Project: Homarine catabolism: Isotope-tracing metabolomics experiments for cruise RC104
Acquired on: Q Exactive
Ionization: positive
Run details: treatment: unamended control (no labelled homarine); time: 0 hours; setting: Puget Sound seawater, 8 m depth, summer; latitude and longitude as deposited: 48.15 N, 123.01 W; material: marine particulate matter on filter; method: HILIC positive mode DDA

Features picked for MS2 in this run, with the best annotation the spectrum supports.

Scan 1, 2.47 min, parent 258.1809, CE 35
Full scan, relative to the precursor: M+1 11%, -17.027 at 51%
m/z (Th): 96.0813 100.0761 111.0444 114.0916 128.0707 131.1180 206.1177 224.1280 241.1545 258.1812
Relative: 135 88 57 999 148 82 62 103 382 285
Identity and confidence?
Fragment formulas: 241.1545 C12H21N2O3+, 131.1180 C6H15N2O+, 128.0707 C6H10NO2+, 114.0916 C6H12NO+, 100.0761 C5H10NO+, 96.0813 C6H10N+. Likely formula C12H23N3O3 ([M+H]+, ion C12H24N3O3+).
Ranked candidates for C12H23N3O3 [M+H]+: NC(=O)CCCCCNC(=O)CCCCC(N)=O (in silico): 0.18; none of these: 0.82

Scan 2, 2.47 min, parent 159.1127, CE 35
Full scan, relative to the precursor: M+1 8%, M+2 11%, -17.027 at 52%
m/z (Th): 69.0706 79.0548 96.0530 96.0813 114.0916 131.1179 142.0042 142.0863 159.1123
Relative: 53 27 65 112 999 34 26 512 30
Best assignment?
Main product ions: 142.0863 C7H12NO2+, 114.0916 C6H12NO+, 96.0813 C6H10N+, 69.0706 C5H9+. Likely formula C7H14N2O2 ([M+H]+, ion C7H15N2O2+).

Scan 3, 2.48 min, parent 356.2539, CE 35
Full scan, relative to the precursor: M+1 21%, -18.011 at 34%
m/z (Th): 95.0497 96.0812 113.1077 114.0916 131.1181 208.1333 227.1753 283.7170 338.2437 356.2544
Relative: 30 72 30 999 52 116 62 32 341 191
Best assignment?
Main product ions: 227.1753 C12H23N2O2+, 208.1333 C12H18NO2+, 114.0916 C6H12NO+, 96.0812 C6H10N+. Likely formula C18H33N3O4 ([M+H]+, ion C18H34N3O4+).
Ranked candidates for C18H33N3O4 [M+H]+: CC(=O)CCCC(=O)NCCCCCC(=O)NCCCCCC(N)=O (in silico): 0.23; none of these: 0.77
